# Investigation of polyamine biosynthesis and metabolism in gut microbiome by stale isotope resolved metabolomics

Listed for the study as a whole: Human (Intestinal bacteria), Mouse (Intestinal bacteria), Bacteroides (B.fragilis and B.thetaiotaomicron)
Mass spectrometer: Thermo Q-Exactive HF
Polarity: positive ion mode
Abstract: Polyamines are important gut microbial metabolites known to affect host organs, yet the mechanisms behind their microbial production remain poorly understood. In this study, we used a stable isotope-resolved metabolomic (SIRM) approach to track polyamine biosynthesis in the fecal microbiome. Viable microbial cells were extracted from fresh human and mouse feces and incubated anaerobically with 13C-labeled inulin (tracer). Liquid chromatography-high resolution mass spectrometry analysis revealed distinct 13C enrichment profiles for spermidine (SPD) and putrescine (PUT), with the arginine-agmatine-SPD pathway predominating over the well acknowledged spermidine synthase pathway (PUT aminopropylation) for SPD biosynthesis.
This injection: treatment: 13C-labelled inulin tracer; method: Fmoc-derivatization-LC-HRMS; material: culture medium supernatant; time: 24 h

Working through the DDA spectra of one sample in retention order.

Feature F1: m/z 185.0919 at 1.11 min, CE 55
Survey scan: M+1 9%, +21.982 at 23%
60.045:28[C2H6NO+] 70.066:100[C4H8N+] 71.069:3 98.060:7[C5H8NO+ loss of C3H5NO2] 125.071:2 139.086:6[C7H11N2O+ loss of CH2O2] 157.097:3 185.092:4[C8H13N2O3+ precursor]
Result: The ion is C8H13N2O3+. Likely class: Carboxylic acids and derivatives. (p = 1.00).
Chance of each structure for C8H12N2O3 [M+H]+: O=C1NC(CO)C(=O)N2CCCC12: 0.47 | other: 0.53

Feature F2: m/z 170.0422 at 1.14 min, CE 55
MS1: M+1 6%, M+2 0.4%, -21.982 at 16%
55.055:17[C4H7+] 58.066:100[C3H8N+] 59.050:4[C3H7O+] 72.045:17[C3H6NO+ loss of C2H3NaO3] 79.055:5 81.058:5 82.066:5 83.086:5 89.071:8 96.081:13 113.107:4 122.096:6 154.122:7
Result: Ion C5H9NNaO4+, likely [M+Na]+ of C5H9NO4; structure open. This ion alone may not settle the call. (p = 0.92)

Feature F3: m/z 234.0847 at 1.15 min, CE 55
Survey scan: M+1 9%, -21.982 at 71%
70.066:36[C4H8N+] 81.045:4[C4H5N2+] 82.053:21 83.061:7[C4H7N2+] 87.045:13[C4H7O2+] 93.045:3 110.071:100[C5H8N3+] 121.040:3 123.055:2 154.073:2 162.102:13 166.061:5[C7H8N3O2+ loss of C2H5NaO] 207.123:3 217.108:3
Result: Ion C9H13N3NaO3+, likely [M+Na]+ of C9H13N3O3; structure open. Likely class: Carboxylic acids and derivatives. This ion alone may not settle the call. (p = 0.91)

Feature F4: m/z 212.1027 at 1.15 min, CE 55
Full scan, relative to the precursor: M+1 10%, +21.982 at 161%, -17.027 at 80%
70.066:13[C4H8N+] 125.071:100[C6H9N2O+ loss of C3H5NO2] 126.075:5 153.066:11[C7H9N2O2+ loss of C2H5NO] 167.076:3 195.076:13[C9H11N2O3+ loss of NH3]
Result: Ion C9H14N3O3+, likely [M+H]+ of C9H13N3O3; structure open. Likely class: Carboxylic acids and derivatives. (p = 0.95).
Chance of each structure for C9H13N3O3 [M+H]+: NC(=O)CC1NC(=O)C2CCCN2C1=O (in silico): 0.12 | other: 0.88

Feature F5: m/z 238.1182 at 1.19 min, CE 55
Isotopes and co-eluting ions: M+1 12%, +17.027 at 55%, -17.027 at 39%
70.066:100[C4H8N+] 71.069:2 88.076:3 97.076:2 98.060:36[C5H8NO+] 113.071:5[C5H9N2O+] 122.096:8[C8H12N+] 125.071:26[C6H9N2O+] 167.118:25[C9H15N2O+ loss of C2HNO2] 195.113:6[C10H15N2O2+ loss of HNCO]
Result: The ion is C11H16N3O3+. (p = 0.91)

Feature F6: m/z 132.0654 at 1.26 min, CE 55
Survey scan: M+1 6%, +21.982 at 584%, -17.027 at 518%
55.019:59[C3H3O+ loss of C2H7NO2] 57.017:4 60.073:3 61.076:5 65.903:2 69.034:23[C4H5O+ loss of CH5NO2] 71.041:3 71.930:6 72.045:36[C3H6NO+ loss of C2H4O2] 72.081:5 72.938:2 79.943:3 86.051:2 87.045:77[C4H7O2+ loss of CH3NO] 87.055:10 88.067:4 88.113:29 89.071:6 89.116:48 93.037:4 100.040:28[C4H6NO2+ loss of CH4O] 105.037:3 105.070:15 106.065:4 115.039:100[C5H7O3+ loss of NH3] 116.042:4 125.961:3
Result: Ion C5H10NO3+, likely [M+H]+ of C5H9NO3; structure open. (p = 0.92).
Chance of each structure for C5H9NO3 [M+H]+: Methyl Succinamate, COC(=O)CCC(N)=O: 0.46 | other: 0.54

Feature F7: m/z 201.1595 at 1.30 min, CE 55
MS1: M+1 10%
55.055:3 56.050:15[C3H6N+] 57.071:2 58.066:8[C3H8N+] 70.066:4[C4H8N+] 72.081:16[C4H10N+] 74.061:100[C3H8NO+] 81.070:6[C6H9+] 83.050:2 84.081:6[C5H10N+] 85.040:5[C3H5N2O+] 94.065:3 112.076:17[C6H10NO+ loss of C4H11NO] 113.071:3 123.117:15[C9H15+ loss of CH6N2O2] 127.087:3 127.123:2 138.127:3 155.118:3 201.159:4[C10H21N2O2+ precursor]
Result: Ion C10H21N2O2+, likely [M+H]+ of C10H20N2O2; structure open. (p = 0.94).
Chance of each structure for C10H20N2O2 [M+H]+: N-(1-hydroxy-2,2,6,6-tetramethylpiperidin-4-yl)formamide, CC1(C)CC(NC=O)CC(C)(C)N1O: 0.46 | CC1C(=NO)CC(C)(C)N(O)C1(C)C: 0.07 | 1-hydroxy-4-methanimidoyl-2,2,6,6-tetramethylpiperidin-4-ol, CC1(C)CC(O)(C=N)CC(C)(C)N1O: 0.06 | other: 0.41

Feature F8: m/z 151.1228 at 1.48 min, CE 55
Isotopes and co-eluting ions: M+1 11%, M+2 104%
65.039:1[C5H5+ loss of C4H10N2] 67.055:1[C5H7+ loss of C4H8N2] 81.070:1[C6H9+ loss of C3H6N2] 95.086:1[C7H11+ loss of C2H4N2] 105.070:1[C8H9+ loss of CH6N2] 109.076:7[C6H9N2+ loss of C3H6] 109.101:1[C8H13+ loss of CH2N2] 110.084:4 136.099:1 151.123:100[C9H15N2+ precursor]
Result: The ion is C9H15N2+. (p = 0.98)

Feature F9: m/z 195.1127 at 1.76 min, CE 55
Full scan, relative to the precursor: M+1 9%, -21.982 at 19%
70.066:100[C4H8N+] 71.069:4 98.060:65[C5H8NO+ loss of C5H7NO] 195.113:23[C10H15N2O2+ precursor]
Result: The ion is C10H15N2O2+. (p = 1.00)

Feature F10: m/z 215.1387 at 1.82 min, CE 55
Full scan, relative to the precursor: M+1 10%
53.039:14[C4H5+] 56.050:64[C3H6N+] 57.071:9[C4H9+] 58.066:36[C3H8N+] 68.050:6[C4H6N+] 69.034:4[C4H5O+] 69.071:9[C5H9+] 70.066:3 72.045:10[C3H6NO+] 74.061:26[C3H8NO+] 83.050:4[C5H7O+] 84.045:12[C4H6NO+] 84.081:8[C5H10N+] 85.040:20[C3H5N2O+] 85.076:4 86.060:5[C4H8NO+] 86.097:100[C5H12N+] 87.100:3 95.049:13[C6H7O+] 96.053:2 96.081:4[C6H10N+] 101.071:6[C4H9N2O+] 112.112:3 113.071:9[C5H9N2O+] 113.108:13[C6H13N2+] 114.092:10[C6H12NO+] 124.112:2 126.079:6 126.127:6[C8H16N+ loss of C2H3NO3] 141.000:5 141.102:29[C7H13N2O+ loss of C3H6O2] 141.139:14[C8H17N2+ loss of C2H2O3] 143.118:2 169.133:45[C9H17N2O+ loss of CH2O2]
Result: Ion C10H19N2O3+, likely [M+H]+ of C10H18N2O3; structure open. (p = 0.98)

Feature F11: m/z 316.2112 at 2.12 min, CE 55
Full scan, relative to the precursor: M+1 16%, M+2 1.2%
55.019:11[C3H3O+] 55.055:4[C4H7+] 57.071:25[C4H9+] 58.066:3 59.050:5[C3H7O+] 62.061:3 67.055:10[C5H7+] 81.070:20[C6H9+] 83.086:5[C6H11+] 84.081:43[C5H10N+] 85.065:51[C5H9O+] 87.045:15[C4H7O2+] 95.086:2 98.061:2 99.044:100[C5H7O2+] 100.048:5 102.092:40[C5H12NO+] 115.039:56[C5H7O3+] 123.117:9[C9H15+] 126.055:11[C6H8NO2+] 144.065:8[C6H10NO3+] 159.065:95[C7H11O4+] 160.068:5 176.092:8[C7H14NO4+] 216.123:61[C10H18NO4+] 217.126:6
Result: Ion C16H30NO5+, likely [M+H]+ of C16H29NO5; structure open. (p = 0.99).
Chance of each structure for C16H29NO5 [M+H]+: COC(=O)CCC(=O)OCCN1C(C)(C)CC(O)CC1(C)C: 0.49 | C=C(CC(=O)OC)OOCCN1C(C)(C)CC(O)CC1(C)C: 0.15 | COC(=O)CCC(=O)OCCN1C(C)(C)CCC(O)C1(C)C: 0.06 | other: 0.30

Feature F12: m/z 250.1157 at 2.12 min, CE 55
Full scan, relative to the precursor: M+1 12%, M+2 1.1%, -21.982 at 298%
57.071:32[C4H9+] 59.050:100[C3H7O+] 72.938:10 81.070:14[C6H9+] 84.081:9[C5H10N+] 90.948:6 98.985:46 102.092:25[C5H12NO+] 110.072:16[C5H8N3+] 115.960:7 116.107:26[C6H14NO+] 117.875:6 123.116:7[C9H15+] 126.055:6[C6H8NO2+] 133.969:10 137.061:6[C8H9O2+] 227.039:7
Result: Ion C10H17N3NaO3+, likely [M+Na]+ of C10H17N3O3; structure open. Likely class: Carboxylic acids and derivatives. This ion alone may not settle the call. (p = 0.90)

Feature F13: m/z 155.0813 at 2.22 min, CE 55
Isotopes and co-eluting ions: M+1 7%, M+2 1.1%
56.050:4[C3H6N+ loss of C4H5NO2] 58.066:6[C3H8N+ loss of C4H3NO2] 70.029:7[C3H4NO+ loss of C4H7NO] 71.061:19[C3H7N2+ loss of C4H4O2] 74.061:11[C3H8NO+ loss of C4H3NO] 82.066:4 84.045:50[C4H6NO+ loss of C3H5NO] 84.081:2 99.056:100[C4H7N2O+ loss of C3H4O] 100.059:4 102.055:13[C4H8NO2+ loss of C3H3N] 109.076:4[C6H9N2+ loss of CH2O2] 110.060:8[C6H8NO+ loss of CH3NO] 127.050:8[C5H7N2O2+ loss of C2H4] 127.087:70[C6H11N2O+ loss of CO] 155.081:70[C7H11N2O2+ precursor]
Result: The ion is C7H11N2O2+. Possibly formed in the source. (p = 0.99)

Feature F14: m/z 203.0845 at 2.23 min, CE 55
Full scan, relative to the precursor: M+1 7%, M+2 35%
56.050:4[C3H6N+] 58.066:3 70.030:4 71.061:16[C3H7N2+] 72.045:3 74.061:7[C3H8NO+] 82.066:5[C5H8N+] 84.045:37[C4H6NO+] 99.056:95[C4H7N2O+] 100.059:3 102.055:7[C4H8NO2+] 109.076:3 110.060:12[C6H8NO+ loss of C2H7NOS] 127.050:7[C5H7N2O2+ loss of C3H8S] 127.086:85[C6H11N2O+ loss of C2H4OS] 128.090:3 155.081:100[C7H11N2O2+ loss of CH4S] 156.084:6
Result: Ion C8H15N2O2S+, likely [M+H]+ of C8H14N2O2S; structure open. Likely class: Carboximidic acids and derivatives. (p = 0.93).
Chance of each structure for C8H14N2O2S [M+H]+: 3-methyl-6-(2-methylsulfanylethyl)piperazine-2,5-dione, CSCCC1NC(=O)C(C)NC1=O (in silico): 0.18 | other: 0.82

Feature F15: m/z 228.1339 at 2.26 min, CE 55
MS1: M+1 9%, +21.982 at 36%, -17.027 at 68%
69.071:5[C5H9+] 84.081:11[C5H10N+] 85.040:89[C3H5N2O+] 86.097:16[C5H12N+] 113.035:65[C4H5N2O2+] 113.107:96[C6H13N2+] 114.111:4 141.102:100[C7H13N2O+ loss of C3H5NO2] 142.105:4 169.097:32[C8H13N2O2+ loss of C2H5NO] 211.107:8[C10H15N2O3+ loss of NH3]
Result: Ion C10H18N3O3+, likely [M+H]+ of C10H17N3O3; structure open. Likely class: Carboxylic acids and derivatives. (p = 0.97).
Chance of each structure for C10H17N3O3 [M+H]+: Cordycedipeptide A, CCC(C)C1NC(=O)C(CC(N)=O)NC1=O: 0.38 | CC(C)CC1NC(=O)C(CC(N)=O)NC1=O: 0.18 | other: 0.44

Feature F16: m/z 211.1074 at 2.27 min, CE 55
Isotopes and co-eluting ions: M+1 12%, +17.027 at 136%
69.071:7[C5H9+] 71.061:6[C3H7N2+] 73.040:3 84.081:15[C5H10N+] 85.040:89[C3H5N2O+] 86.097:23[C5H12N+] 98.048:4 113.035:28[C4H5N2O2+ loss of C6H10O] 113.107:100[C6H13N2+ loss of C4H2O3] 114.111:5 141.102:55[C7H13N2O+ loss of C3H2O2] 142.105:3 169.097:3
Result: The ion is C10H15N2O3+. Likely class: Carboxylic acids and derivatives. (p = 0.94).
Chance of each structure for C10H14N2O3 [M+H]+: 1-acetyl-3-(2-methylpropylidene)piperazine-2,5-dione, CC(=O)N1CC(=O)NC(=CC(C)C)C1=O: 0.15 | other: 0.85

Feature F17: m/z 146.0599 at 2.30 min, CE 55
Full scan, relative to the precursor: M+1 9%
91.054:4[C7H7+ loss of C2HNO] 93.037:1 95.049:1 97.008:1 104.050:2[C7H6N+ loss of C2H2O] 118.065:3[C8H8N+ loss of CO] 119.085:1 128.049:1[C9H6N+ loss of H2O] 146.060:100[C9H8NO+ precursor]
Result: The ion is C9H8NO+. (p = 1.00)

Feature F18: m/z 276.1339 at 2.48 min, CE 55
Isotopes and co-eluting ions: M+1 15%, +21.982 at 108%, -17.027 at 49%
84.045:44[C4H6NO+] 91.055:4[C7H7+] 103.054:3 120.081:100[C8H10N+] 121.084:7 186.091:7[C12H12NO+ loss of C2H6N2O2] 231.113:3
Result: Ion C14H18N3O3+, likely [M+H]+ of C14H17N3O3; structure open. Likely class: Carboxylic acids and derivatives. (p = 0.81).
Chance of each structure for C14H17N3O3 [M+H]+: Cyclo(S-Phe-S-Gln), NC(=O)CCC1NC(=O)C(Cc2ccccc2)NC1=O: 0.54 | other: 0.46
